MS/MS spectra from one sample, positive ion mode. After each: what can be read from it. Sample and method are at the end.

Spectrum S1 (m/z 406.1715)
271.0745 42
191.1435 52 C13H19O+
152.0710 165 C8H10NO2+
138.0637 97
137.0601 999 C8H9O2+
134.0603 43
Assignment: C17H28NO10+; most likely C17H24O10 as [M+NH4]+. No structure assigned. Confidence 0.92. tR 5.9 min.

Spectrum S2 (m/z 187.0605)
187.0607 999 precursor
146.0604 100
129.0914 54
128.0428 56
127.0395 495 C6H7O3+ (loss of C2H4O2)
123.0808 57
118.0656 47
109.0291 212 C6H5O2+ (loss of C2H6O3)
99.0447 163 C5H7O2+ (loss of C3H4O3)
97.0291 115 C5H5O2+ (loss of C3H6O3)
88.0221 59
86.0325 47
85.0292 879 C4H5O2+
83.0135 127 C4H3O2+
82.0375 48
81.0342 800 C5H5O+
71.0500 63 C4H7O+
70.0375 37
69.0343 543 C4H5O+
61.0292 37 C2H5O2+
Assignment: Composition C8H11O5+; not identified further. Confidence 1.00. tR 5.9 min.

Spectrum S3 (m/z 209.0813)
209.0801 394 precursor
192.1024 368
181.0867 195 C10H13O3+ (loss of CO)
180.1024 240
177.0551 759 C10H9O3+ (loss of CH4O)
167.1436 125
164.1075 523
164.0709 224
153.0914 234 C9H13O2+ (loss of C2O2)
151.1118 109
150.0644 121
149.0602 999 C9H9O2+ (loss of C2H4O2)
146.0603 121
134.0969 329
131.0499 122 C9H7O+ (loss of C2H6O3)
125.0602 181 C7H9O2+ (loss of C4H4O2)
121.1016 216 C9H13+ (loss of C2O4)
121.0654 735 C8H9O+ (loss of C3H4O3)
109.0654 122 C7H9O+
107.0861 114 C8H11+
106.0419 533 C7H6O+•
103.0549 203 C8H7+
97.0656 111 C6H9O+
95.0499 208 C6H7O+
93.0706 195 C7H9+
93.0343 236 C6H5O+
91.0549 316 C7H7+
83.0499 135 C5H7O+
Assignment: Composition C11H13O4+; not identified further. Possibly formed in the source. Confidence 1.00. tR 6.2 min.

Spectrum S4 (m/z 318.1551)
318.1562 128 precursor
157.1059 92
156.1024 999 C8H14NO2+
145.0498 75 C6H9O4+
139.0757 129 C8H11O2+
138.0917 161 C8H12NO+
127.0395 81 C6H7O3+
126.0920 50 C7H12NO+
122.0687 119
121.0653 930 C8H9O+
97.0292 93 C5H5O2+
85.0292 401 C4H5O2+
69.0344 67 C4H5O+
Assignment: Composition C14H24NO7+; not identified further. Confidence 1.00. tR 5.9 min.

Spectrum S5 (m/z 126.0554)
126.0555 999 precursor
109.0484 52
109.0289 53 C6H5O2+ (loss of NH3)
108.0450 493 C6H6NO+ (loss of H2O)
85.0292 21 C4H5O2+ (loss of C2H3N)
81.0343 66 C5H5O+ (loss of CH3NO)
80.0503 74 C5H6N+ (loss of CH2O2)
69.0343 37 C4H5O+ (loss of C2H3NO)
Assignment: Composition C6H8NO2+; not identified further. Confidence 1.00. tR 6.2 min.

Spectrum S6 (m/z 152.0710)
152.0710 792 precursor
135.1172 332
135.0920 268
135.0808 415
135.0555 134
135.0444 581 C8H7O2+ (loss of NH3)
134.0605 294 C8H8NO+ (loss of H2O)
126.0555 193 C6H8NO2+ (loss of C2H2)
125.0713 390
111.0811 308
111.0447 280 C6H7O2+ (loss of C2H3N)
109.1017 147
109.0654 176 C7H9O+ (loss of HNCO)
108.0450 415 C6H6NO+ (loss of C2H4O)
107.0862 973
107.0610 136
107.0497 136 C7H7O+ (loss of CH3NO)
97.0655 123 C6H9O+ (loss of C2HNO)
95.0499 185 C6H7O+ (loss of C2H3NO)
93.0706 700 C7H9+ (loss of CHNO2)
91.0549 164 C7H7+ (loss of CH3NO2)
83.0499 142 C5H7O+ (loss of C3H3NO)
81.0706 999 C6H9+ (loss of C2HNO2)
81.0343 150 C5H5O+ (loss of C3H5NO)
79.0550 643 C6H7+ (loss of C2H3NO2)
73.0656 184
71.0500 300 C4H7O+ (loss of C4H3NO)
67.0551 360 C5H7+ (loss of C3H3NO2)
Assignment: Composition C8H10NO2+; not identified further. Confidence 0.99. tR 5.9 min.

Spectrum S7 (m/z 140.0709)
140.0709 999 precursor
123.1171 116
123.0921 123
123.0810 258
123.0558 183
123.0446 114 C7H7O2+ (loss of NH3)
122.0606 406 C7H8NO+ (loss of H2O)
116.9724 106
112.0763 282 C6H10NO+ (loss of CO)
112.0401 128 C5H6NO2+ (loss of C2H4)
109.0291 165 C6H5O2+ (loss of CH5N)
99.0812 123
98.9848 163
98.0606 106 C5H8NO+ (loss of C2H2O)
97.1019 108
97.0656 245 C6H9O+ (loss of HNCO)
95.0862 760
95.0610 122
95.0499 368 C6H7O+ (loss of CH3NO)
94.0659 301 C6H8N+ (loss of CH2O2)
85.0656 162 C5H9O+ (loss of C2HNO)
81.0706 923 C6H9+ (loss of CHNO2)
81.0342 331 C5H5O+ (loss of C2H5NO)
79.0550 138 C6H7+ (loss of CH3NO2)
71.0500 822 C4H7O+ (loss of C3H3NO)
69.0707 146 C5H9+ (loss of C2HNO2)
67.0551 518 C5H7+ (loss of C2H3NO2)
55.0552 184 C4H7+ (loss of C3H3NO2)
Assignment: Composition C7H10NO2+; not identified further. Confidence 0.99. tR 5.9 min.

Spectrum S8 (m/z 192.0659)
192.0659 535 precursor
175.1111 81
175.0877 159
164.0708 357 C9H10NO2+ (loss of CO)
151.0868 73
147.0919 87
147.0806 61
146.0605 223 C9H8NO+ (loss of CH2O2)
136.0760 166 C8H10NO+ (loss of C2O2)
133.1015 182
133.0654 405 C9H9O+ (loss of CHNO2)
133.0290 64 C8H5O2+ (loss of C2H5NO)
128.0534 65
125.0717 58
124.0398 312 C6H6NO2+ (loss of C4H4O)
122.0241 140 C6H4NO2+ (loss of C4H6O)
119.0859 80
118.0657 162 C8H8N+ (loss of C2H2O3)
109.0846 89
108.0814 999 C7H10N+ (loss of C3O3)
108.0451 69 C6H6NO+ (loss of C4H4O2)
107.0737 70
105.0705 260 C8H9+ (loss of C2HNO3)
98.0609 94
91.0549 124 C7H7+
80.0502 154 C5H6N+
68.0503 93 C4H6N+
58.0660 64
Assignment: Composition C10H10NO3+; not identified further. Confidence 0.95. tR 6.0 min.

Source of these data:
Sample origin: Cyrtopodium glutiniferum
MS platform: Q Exactive Plus
Study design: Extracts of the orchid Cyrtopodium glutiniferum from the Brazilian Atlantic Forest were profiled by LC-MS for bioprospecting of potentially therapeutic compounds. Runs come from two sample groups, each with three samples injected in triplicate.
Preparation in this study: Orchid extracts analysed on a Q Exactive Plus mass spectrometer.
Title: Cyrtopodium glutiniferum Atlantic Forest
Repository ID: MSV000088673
